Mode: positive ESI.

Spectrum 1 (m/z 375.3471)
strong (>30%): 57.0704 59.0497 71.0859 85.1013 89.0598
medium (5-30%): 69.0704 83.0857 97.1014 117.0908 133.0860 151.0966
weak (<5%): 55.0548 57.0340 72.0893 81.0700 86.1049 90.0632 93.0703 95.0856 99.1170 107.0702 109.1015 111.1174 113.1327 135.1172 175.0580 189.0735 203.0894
C22H47O4+; most likely C22H46O4 as [M+H]+. No structure assigned. RT = 2.9 min.
Annotated peaks: m/z 57.0704 C4H9+; m/z 59.0497 C3H7O+; m/z 69.0704 C5H9+; m/z 71.0859 C5H11+; m/z 83.0857 C6H11+; m/z 85.1013 C6H13+; m/z 95.0856 C7H11+; m/z 97.1014 C7H13+; m/z 99.1170 C7H15+; m/z 107.0702 C4H11O3+; m/z 117.0908 C6H13O2+; m/z 151.0966 C6H15O4+
Candidates for C22H46O4 [M+H]+, with the chance of each: 2-[2-[2-(11-methyldodecoxy)propoxy]propoxy]propan-1-ol, CC(C)CCCCCCCCCCOC(C)COC(C)COC(C)CO: 9%; CCCCCCCCCCCCCOCC(C)OCC(C)OCC(C)O (in silico): 7%; not listed: 84%

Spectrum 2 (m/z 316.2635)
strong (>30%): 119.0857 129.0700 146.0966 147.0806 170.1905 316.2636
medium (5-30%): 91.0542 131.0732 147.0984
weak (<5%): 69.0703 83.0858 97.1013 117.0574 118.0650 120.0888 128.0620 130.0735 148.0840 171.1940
Ion formula probably C21H34NO+. RT = 2.9 min.
Annotated peaks: m/z 91.0542 C7H7+; m/z 119.0857 C9H11+ (loss of C12H23NO); m/z 129.0700 C10H9+ (loss of C11H25NO); m/z 146.0966 C10H12N+ (loss of C11H22O); m/z 147.0806 C10H11O+ (loss of C11H23N); m/z 170.1905 C11H24N+ (loss of C10H10O); m/z 316.2636 precursor

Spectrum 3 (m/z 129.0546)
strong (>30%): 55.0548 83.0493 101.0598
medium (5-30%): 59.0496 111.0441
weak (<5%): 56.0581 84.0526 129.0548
Composition C6H9O3+; not identified further. Class: Lactones. RT = 2.9 min.
Annotated peaks: m/z 55.0548 C4H7+ (loss of C2H2O3); m/z 59.0496 C3H7O+ (loss of C3H2O2); m/z 83.0493 C5H7O+ (loss of CH2O2); m/z 101.0598 C5H9O2+ (loss of CO); m/z 111.0441 C6H7O2+ (loss of H2O); m/z 129.0548 precursor

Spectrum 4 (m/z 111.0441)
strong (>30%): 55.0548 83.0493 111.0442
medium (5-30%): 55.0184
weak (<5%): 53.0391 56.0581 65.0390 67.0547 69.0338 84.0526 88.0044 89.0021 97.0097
Composition C6H7O2+; not identified further. RT = 2.9 min.
Annotated peaks: m/z 55.0184 C3H3O+ (loss of C3H4O); m/z 55.0548 C4H7+ (loss of C2O2); m/z 67.0547 C5H7+ (loss of CO2); m/z 83.0493 C5H7O+ (loss of CO); m/z 111.0442 precursor

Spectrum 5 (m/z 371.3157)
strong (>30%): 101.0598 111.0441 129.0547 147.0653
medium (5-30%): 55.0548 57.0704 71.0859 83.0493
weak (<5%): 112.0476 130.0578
Di(2-ethylhexyl) adipate, C22H42O4, [M+H]+, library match (level 2). SMILES C(CCC(=O)OCC(CC)CCCC)CC(=O)OCC(CC)CCCC. RT = 2.9 min.
Annotated peaks: m/z 55.0548 C4H7+; m/z 57.0704 C4H9+ (*CCCC); m/z 71.0859 C5H11+; m/z 83.0493 C5H7O+; m/z 101.0598 C5H9O2+; m/z 111.0441 C6H7O2+; m/z 129.0547 C6H9O3+; m/z 147.0653 C6H11O4+

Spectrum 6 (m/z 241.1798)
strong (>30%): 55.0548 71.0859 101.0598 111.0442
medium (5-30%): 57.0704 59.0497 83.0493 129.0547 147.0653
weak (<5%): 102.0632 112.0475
Composition C14H25O3+; not identified further. RT = 3.0 min.
Annotated peaks: m/z 55.0548 C4H7+ (loss of C10H18O3); m/z 57.0704 C4H9+ (loss of C10H16O3); m/z 59.0497 C3H7O+ (loss of C11H18O2); m/z 71.0859 C5H11+ (loss of C9H14O3); m/z 83.0493 C5H7O+ (loss of C9H18O2); m/z 101.0598 C5H9O2+ (loss of C9H16O); m/z 111.0442 C6H7O2+ (loss of C8H18O); m/z 129.0547 C6H9O3+ (loss of C8H16)

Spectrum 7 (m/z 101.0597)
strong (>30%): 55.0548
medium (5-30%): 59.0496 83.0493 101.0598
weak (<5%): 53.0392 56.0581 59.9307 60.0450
Composition C5H9O2+; not identified further. May be an in-source fragment. Co-elutes with scan 3, which gives this ion as a fragment: possibly formed in the source. RT = 3.0 min.
Annotated peaks: m/z 55.0548 C4H7+ (loss of CH2O2); m/z 59.0496 C3H7O+ (loss of C2H2O); m/z 83.0493 C5H7O+ (loss of H2O); m/z 101.0598 precursor

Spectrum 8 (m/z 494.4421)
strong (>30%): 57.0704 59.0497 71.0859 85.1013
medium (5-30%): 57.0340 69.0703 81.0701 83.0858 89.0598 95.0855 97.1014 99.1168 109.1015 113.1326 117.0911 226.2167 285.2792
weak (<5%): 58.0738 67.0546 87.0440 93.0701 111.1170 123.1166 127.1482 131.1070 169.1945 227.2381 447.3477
C27H60NO6+; most likely C27H56O6 as [M+NH4]+. No structure assigned. Class: Organooxygen compounds. RT = 3.0 min.
Annotated peaks: m/z 57.0340 C3H5O+; m/z 57.0704 C4H9+; m/z 59.0497 C3H7O+; m/z 69.0703 C5H9+; m/z 71.0859 C5H11+; m/z 81.0701 C6H9+; m/z 83.0858 C6H11+; m/z 85.1013 C6H13+; m/z 95.0855 C7H11+; m/z 97.1014 C7H13+; m/z 99.1168 C7H15+; m/z 109.1015 C8H13+; m/z 111.1170 C8H15+; m/z 113.1326 C8H17+; m/z 117.0911 C6H13O2+; m/z 226.2167 C14H28NO+; m/z 227.2381 C15H31O+
Candidates for C27H56O6 [M+NH4]+, with the chance of each: CCCCCCCCCCCCOCC(C)OCC(C)OCC(C)OCC(C)OCC(C)O (in silico): 19%; CCCCCCCCCCCCOC(C)COC(C)COC(C)COC(C)COC(C)CO: 12%; not listed: 69%

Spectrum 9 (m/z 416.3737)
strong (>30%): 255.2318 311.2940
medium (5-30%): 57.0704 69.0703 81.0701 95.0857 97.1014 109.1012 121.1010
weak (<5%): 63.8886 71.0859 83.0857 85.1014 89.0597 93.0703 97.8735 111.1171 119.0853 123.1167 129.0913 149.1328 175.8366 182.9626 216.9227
C24H50NO4+; most likely C24H46O4 as [M+NH4]+. No structure assigned. Class: Fatty Acyls. RT = 3.0 min.
Annotated peaks: m/z 57.0704 C4H9+; m/z 69.0703 C5H9+; m/z 71.0859 C5H11+; m/z 81.0701 C6H9+; m/z 83.0857 C6H11+; m/z 95.0857 C7H11+; m/z 97.1014 C7H13+; m/z 109.1012 C8H13+; m/z 121.1010 C9H13+; m/z 129.0913 C7H13O2+; m/z 149.1328 C11H17+; m/z 255.2318 C16H31O2+ (loss of C8H19NO2); m/z 311.2940 C20H39O2+ (loss of C4H11NO2)
Candidates for C24H46O4 [M+NH4]+, with the chance of each: Dilauroyl peroxide, CCCCCCCCCCCC(=O)OOC(=O)CCCCCCCCCCC: 36%; not listed: 64%

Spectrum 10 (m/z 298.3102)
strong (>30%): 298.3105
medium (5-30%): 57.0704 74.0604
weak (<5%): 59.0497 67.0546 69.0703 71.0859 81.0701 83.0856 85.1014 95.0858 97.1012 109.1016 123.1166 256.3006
C19H40NO+; most likely C19H39NO as [M+H]+. No structure assigned. RT = 3.0 min.
Annotated peaks: m/z 57.0704 C4H9+; m/z 59.0497 C3H7O+; m/z 67.0546 C5H7+; m/z 69.0703 C5H9+; m/z 71.0859 C5H11+; m/z 74.0604 C3H8NO+; m/z 81.0701 C6H9+; m/z 83.0856 C6H11+; m/z 85.1014 C6H13+; m/z 95.0858 C7H11+; m/z 97.1012 C7H13+; m/z 109.1016 C8H13+ (loss of C11H27NO); m/z 123.1166 C9H15+ (loss of C10H25NO); m/z 256.3006 C17H38N+ (loss of C2H2O); m/z 298.3105 precursor
Candidates for C19H39NO [M+H]+, with the chance of each: N-hexadecyl-N-methylacetamide, CCCCCCCCCCCCCCCCN(C)C(C)=O: 18%; not listed: 82%

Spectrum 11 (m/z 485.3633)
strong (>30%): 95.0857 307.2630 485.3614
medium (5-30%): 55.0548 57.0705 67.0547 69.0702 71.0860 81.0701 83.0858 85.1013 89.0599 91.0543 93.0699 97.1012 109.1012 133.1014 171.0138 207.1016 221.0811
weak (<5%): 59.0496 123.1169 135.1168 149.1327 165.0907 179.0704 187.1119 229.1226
Ion formula probably C31H49O4+. RT = 3.0 min.
Annotated peaks: m/z 55.0548 C4H7+; m/z 57.0705 C4H9+; m/z 59.0496 C3H7O+; m/z 67.0547 C5H7+; m/z 69.0702 C5H9+; m/z 71.0860 C5H11+; m/z 81.0701 C6H9+; m/z 83.0858 C6H11+; m/z 85.1013 C6H13+; m/z 91.0543 C7H7+; m/z 93.0699 C7H9+; m/z 95.0857 C7H11+; m/z 97.1012 C7H13+; m/z 109.1012 C8H13+; m/z 123.1169 C9H15+; m/z 133.1014 C10H13+; m/z 207.1016 C12H15O3+; m/z 221.0811 C12H13O4+; m/z 307.2630 C20H35O2+ (loss of C11H14O2); m/z 485.3614 precursor

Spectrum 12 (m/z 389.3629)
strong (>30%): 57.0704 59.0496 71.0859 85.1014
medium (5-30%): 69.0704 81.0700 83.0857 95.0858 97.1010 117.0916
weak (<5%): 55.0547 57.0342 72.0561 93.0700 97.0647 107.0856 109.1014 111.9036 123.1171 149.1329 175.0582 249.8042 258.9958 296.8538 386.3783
C23H49O4+; most likely C23H48O4 as [M+H]+. No structure assigned. RT = 3.0 min.
Annotated peaks: m/z 57.0704 C4H9+; m/z 59.0496 C3H7O+; m/z 69.0704 C5H9+; m/z 71.0859 C5H11+; m/z 81.0700 C6H9+; m/z 83.0857 C6H11+; m/z 85.1014 C6H13+; m/z 93.0700 C7H9+; m/z 95.0858 C7H11+; m/z 97.1010 C7H13+; m/z 117.0916 C6H13O2+
Candidates for C23H48O4 [M+H]+, with the chance of each: CCCCCCCCCCCCCCOCC(C)OCC(C)OCC(C)O: 18%; 2-[2-(2-tetradecoxypropoxy)propoxy]propan-1-ol, CCCCCCCCCCCCCCOC(C)COC(C)COC(C)CO: 6%; not listed: 76%

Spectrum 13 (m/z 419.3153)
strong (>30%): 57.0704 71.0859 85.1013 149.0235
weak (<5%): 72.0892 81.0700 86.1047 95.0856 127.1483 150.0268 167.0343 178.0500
Composition C26H43O4+; not identified further. Class: Benzene and substituted derivatives. RT = 3.1 min.
Annotated peaks: m/z 57.0704 C4H9+; m/z 71.0859 C5H11+; m/z 85.1013 C6H13+; m/z 149.0235 C8H5O3+

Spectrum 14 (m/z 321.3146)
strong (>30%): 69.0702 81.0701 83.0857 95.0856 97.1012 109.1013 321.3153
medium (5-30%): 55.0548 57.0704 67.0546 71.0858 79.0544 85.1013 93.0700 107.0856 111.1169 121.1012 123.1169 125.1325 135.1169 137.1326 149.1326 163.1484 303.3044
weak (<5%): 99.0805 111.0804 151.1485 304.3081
Composition C22H41O+; not identified further. Class: Fatty Acyls. RT = 3.1 min.
Annotated peaks: m/z 55.0548 C4H7+; m/z 57.0704 C4H9+; m/z 67.0546 C5H7+; m/z 69.0702 C5H9+; m/z 71.0858 C5H11+; m/z 79.0544 C6H7+; m/z 81.0701 C6H9+; m/z 83.0857 C6H11+; m/z 85.1013 C6H13+; m/z 93.0700 C7H9+; m/z 95.0856 C7H11+; m/z 97.1012 C7H13+; m/z 99.0805 C6H11O+; m/z 107.0856 C8H11+; m/z 109.1013 C8H13+; m/z 111.0804 C7H11O+; m/z 111.1169 C8H15+; m/z 121.1012 C9H13+; m/z 123.1169 C9H15+ (loss of C13H26O); m/z 125.1325 C9H17+ (loss of C13H24O); m/z 135.1169 C10H15+ (loss of C12H26O); m/z 137.1326 C10H17+ (loss of C12H24O); m/z 149.1326 C11H17+ (loss of C11H24O); m/z 151.1485 C11H19+ (loss of C11H22O); m/z 163.1484 C12H19+ (loss of C10H22O); m/z 303.3044 C22H39+ (loss of H2O); m/z 321.3153 precursor

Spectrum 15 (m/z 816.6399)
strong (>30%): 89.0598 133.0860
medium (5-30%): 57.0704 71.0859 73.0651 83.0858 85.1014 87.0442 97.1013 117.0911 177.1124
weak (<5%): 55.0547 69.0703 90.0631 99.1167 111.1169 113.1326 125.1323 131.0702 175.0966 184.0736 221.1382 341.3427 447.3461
C42H90NO13+; most likely C42H86O13 as [M+NH4]+. No structure assigned. Class: Organooxygen compounds. RT = 3.1 min.
Annotated peaks: m/z 57.0704 C4H9+; m/z 69.0703 C5H9+; m/z 71.0859 C5H11+; m/z 73.0651 C4H9O+; m/z 83.0858 C6H11+; m/z 85.1014 C6H13+; m/z 87.0442 C4H7O2+; m/z 89.0598 C4H9O2+; m/z 97.1013 C7H13+; m/z 111.1169 C8H15+; m/z 117.0911 C6H13O2+; m/z 133.0860 C6H13O3+; m/z 177.1124 C8H17O4+
Candidates for C42H86O13 [M+NH4]+, with the chance of each: CCCCCCCCCCCCCCCCCCOCCOCCOCCOCCOCCOCCOCCOCCOCCOCCOCCOCCO: 49%; not listed: 51%

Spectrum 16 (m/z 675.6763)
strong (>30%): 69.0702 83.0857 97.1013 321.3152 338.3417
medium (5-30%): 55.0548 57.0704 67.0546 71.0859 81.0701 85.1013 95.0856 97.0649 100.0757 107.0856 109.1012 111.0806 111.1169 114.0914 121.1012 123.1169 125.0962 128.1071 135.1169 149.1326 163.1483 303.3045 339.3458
Composition C44H87N2O2+; not identified further. Class: Fatty Acyls. RT = 3.1 min.
Annotated peaks: m/z 55.0548 C4H7+; m/z 57.0704 C4H9+; m/z 67.0546 C5H7+; m/z 69.0702 C5H9+; m/z 71.0859 C5H11+; m/z 81.0701 C6H9+; m/z 83.0857 C6H11+; m/z 85.1013 C6H13+; m/z 95.0856 C7H11+; m/z 97.0649 C6H9O+; m/z 97.1013 C7H13+; m/z 100.0757 C5H10NO+; m/z 107.0856 C8H11+; m/z 109.1012 C8H13+; m/z 111.0806 C7H11O+; m/z 111.1169 C8H15+; m/z 114.0914 C6H12NO+; m/z 121.1012 C9H13+; m/z 123.1169 C9H15+; m/z 125.0962 C8H13O+; m/z 128.1071 C7H14NO+; m/z 135.1169 C10H15+; m/z 149.1326 C11H17+; m/z 163.1483 C12H19+; m/z 303.3045 C22H39+; m/z 321.3152 C22H41O+; m/z 338.3417 C22H44NO+

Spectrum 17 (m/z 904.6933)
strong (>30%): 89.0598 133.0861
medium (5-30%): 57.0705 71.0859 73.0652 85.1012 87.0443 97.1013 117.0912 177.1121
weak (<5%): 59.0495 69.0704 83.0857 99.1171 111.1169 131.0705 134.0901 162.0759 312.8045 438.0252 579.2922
C46H98NO15+; most likely C46H94O15 as [M+NH4]+. No structure assigned. Class: Organooxygen compounds. RT = 3.1 min.
Annotated peaks: m/z 57.0705 C4H9+; m/z 71.0859 C5H11+; m/z 73.0652 C4H9O+; m/z 85.1012 C6H13+; m/z 87.0443 C4H7O2+; m/z 89.0598 C4H9O2+; m/z 97.1013 C7H13+; m/z 117.0912 C6H13O2+; m/z 133.0861 C6H13O3+; m/z 177.1121 C8H17O4+
Candidates for C46H94O15 [M+NH4]+, with the chance of each: CCCCCCCCCCCCCCCCCCOCCOCCOCCOCCOCCOCCOCCOCCOCCOCCOCCOCCOCCOCCO: 49%; not listed: 51%

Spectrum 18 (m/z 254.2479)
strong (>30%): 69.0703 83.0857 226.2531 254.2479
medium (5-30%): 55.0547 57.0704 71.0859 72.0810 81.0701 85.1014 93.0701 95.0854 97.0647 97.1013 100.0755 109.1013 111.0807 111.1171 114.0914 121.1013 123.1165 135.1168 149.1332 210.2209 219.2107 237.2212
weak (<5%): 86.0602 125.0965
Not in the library, but it fragments like FA 18:1 amide offset by -28.0313 = -C2H4. So [M+H]+ of C16H31NO. Reads as C2H4 fewer (chain two carbons shorter). The scaffold is a hypothesis. RT = 3.1 min.
Annotated peaks: m/z 55.0547 C4H7+ (loss of C12H25NO); m/z 57.0704 C4H9+ (loss of C12H23NO); m/z 69.0703 C5H9+ (loss of C11H23NO); m/z 71.0859 C5H11+ (loss of C11H21NO); m/z 72.0810 C4H10N+ (loss of C12H22O); m/z 81.0701 C6H9+ (loss of C10H23NO); m/z 83.0857 C6H11+ (loss of C10H21NO); m/z 85.1014 C6H13+ (loss of C10H19NO); m/z 86.0602 C4H8NO+ (loss of C12H24); m/z 93.0701 C7H9+ (loss of C9H23NO); m/z 95.0854 C7H11+ (loss of C9H21NO); m/z 97.0647 C6H9O+ (loss of C10H23N); m/z 97.1013 C7H13+ (loss of C9H19NO); m/z 100.0755 C5H10NO+ (loss of C11H22); m/z 109.1013 C8H13+ (loss of C8H19NO); m/z 111.0807 C7H11O+ (loss of C9H21N); m/z 111.1171 C8H15+ (loss of C8H17NO); m/z 114.0914 C6H12NO+ (loss of C10H20); m/z 121.1013 C9H13+ (loss of C7H19NO); m/z 123.1165 C9H15+ (loss of C7H17NO); m/z 125.0965 C8H13O+ (loss of C8H19N); m/z 135.1168 C10H15+ (loss of C6H17NO); m/z 219.2107 C16H27+ (loss of H2O + NH3); m/z 237.2212 C16H29O+ (loss of NH3); m/z 254.2479 precursor

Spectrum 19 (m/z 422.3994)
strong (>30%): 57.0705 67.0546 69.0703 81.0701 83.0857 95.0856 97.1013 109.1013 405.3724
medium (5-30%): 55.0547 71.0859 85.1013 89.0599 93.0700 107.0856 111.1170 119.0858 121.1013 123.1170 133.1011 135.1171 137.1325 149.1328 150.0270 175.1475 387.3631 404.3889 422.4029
Level 4: C27H52NO2+. RT = 3.1 min.
Annotated peaks: m/z 55.0547 C4H7+; m/z 57.0705 C4H9+; m/z 67.0546 C5H7+; m/z 69.0703 C5H9+; m/z 71.0859 C5H11+; m/z 81.0701 C6H9+; m/z 83.0857 C6H11+; m/z 85.1013 C6H13+; m/z 93.0700 C7H9+; m/z 95.0856 C7H11+; m/z 97.1013 C7H13+; m/z 107.0856 C8H11+; m/z 109.1013 C8H13+; m/z 111.1170 C8H15+; m/z 119.0858 C9H11+; m/z 121.1013 C9H13+; m/z 123.1170 C9H15+; m/z 133.1011 C10H13+; m/z 135.1171 C10H15+; m/z 137.1325 C10H17+; m/z 149.1328 C11H17+; m/z 175.1475 C13H19+; m/z 387.3631 C27H47O+ (loss of H2O + NH3); m/z 404.3889 C27H50NO+ (loss of H2O); m/z 405.3724 C27H49O2+ (loss of NH3); m/z 422.4029 precursor

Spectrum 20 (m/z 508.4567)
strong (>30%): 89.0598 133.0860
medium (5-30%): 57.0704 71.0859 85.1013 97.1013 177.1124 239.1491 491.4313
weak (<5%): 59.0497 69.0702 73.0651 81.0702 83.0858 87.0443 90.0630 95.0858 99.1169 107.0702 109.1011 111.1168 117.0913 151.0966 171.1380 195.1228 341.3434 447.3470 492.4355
C28H62NO6+; most likely C28H58O6 as [M+NH4]+. No structure assigned. RT = 3.1 min.
Annotated peaks: m/z 57.0704 C4H9+; m/z 69.0702 C5H9+; m/z 71.0859 C5H11+; m/z 73.0651 C4H9O+; m/z 83.0858 C6H11+; m/z 85.1013 C6H13+; m/z 97.1013 C7H13+; m/z 239.1491 C10H23O6+; m/z 491.4313 C28H59O6+ (loss of NH3)
Candidates for C28H58O6 [M+NH4]+, with the chance of each: 2-[2-[2-[2-(2-octadecoxyethoxy)ethoxy]ethoxy]ethoxy]ethanol, CCCCCCCCCCCCCCCCCCOCCOCCOCCOCCOCCO: 49%; not listed: 51%

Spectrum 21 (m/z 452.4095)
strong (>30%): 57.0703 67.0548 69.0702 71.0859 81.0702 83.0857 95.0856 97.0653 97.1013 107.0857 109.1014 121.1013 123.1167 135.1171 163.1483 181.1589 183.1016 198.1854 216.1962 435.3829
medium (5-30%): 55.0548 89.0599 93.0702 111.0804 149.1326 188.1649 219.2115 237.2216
Composition C28H54NO3+; not identified further. RT = 3.1 min.
Annotated peaks: m/z 55.0548 C4H7+; m/z 57.0703 C4H9+; m/z 67.0548 C5H7+; m/z 69.0702 C5H9+; m/z 71.0859 C5H11+; m/z 81.0702 C6H9+; m/z 83.0857 C6H11+; m/z 93.0702 C7H9+; m/z 95.0856 C7H11+; m/z 97.0653 C6H9O+; m/z 97.1013 C7H13+; m/z 107.0857 C8H11+; m/z 109.1014 C8H13+; m/z 111.0804 C7H11O+; m/z 121.1013 C9H13+; m/z 123.1167 C9H15+; m/z 135.1171 C10H15+; m/z 149.1326 C11H17+; m/z 163.1483 C12H19+; m/z 181.1589 C12H21O+; m/z 183.1016 C10H15O3+; m/z 188.1649 C10H22NO2+; m/z 198.1854 C12H24NO+; m/z 216.1962 C12H26NO2+; m/z 219.2115 C16H27+; m/z 237.2216 C16H29O+; m/z 435.3829 C28H51O3+ (loss of NH3)

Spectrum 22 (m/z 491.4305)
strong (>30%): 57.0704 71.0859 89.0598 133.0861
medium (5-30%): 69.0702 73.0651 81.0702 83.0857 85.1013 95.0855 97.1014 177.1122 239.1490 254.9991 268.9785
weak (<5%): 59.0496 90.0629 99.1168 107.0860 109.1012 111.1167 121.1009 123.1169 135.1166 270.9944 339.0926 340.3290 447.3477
C28H59O6+; most likely C28H58O6 as [M+H]+. No structure assigned. Class: Organooxygen compounds. RT = 3.1 min.
Annotated peaks: m/z 57.0704 C4H9+; m/z 59.0496 C3H7O+; m/z 69.0702 C5H9+; m/z 71.0859 C5H11+; m/z 73.0651 C4H9O+; m/z 81.0702 C6H9+; m/z 83.0857 C6H11+; m/z 85.1013 C6H13+; m/z 95.0855 C7H11+; m/z 97.1014 C7H13+; m/z 109.1012 C8H13+; m/z 239.1490 C10H23O6+
Candidates for C28H58O6 [M+H]+, with the chance of each: 2-[2-[2-[2-(2-octadecoxyethoxy)ethoxy]ethoxy]ethoxy]ethanol, CCCCCCCCCCCCCCCCCCOCCOCCOCCOCCOCCO: 30%; CCCCCCC(C)CCCCCCCCCCOCCOCCOCCOCCOCCO (in silico): 3%; not listed: 67%

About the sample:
Mass spectrometer: Q Exactive
Sample: run type: blank
Data set: ABX 3D Mouse Plates 22-28
Keywords: 3DMouse
Repository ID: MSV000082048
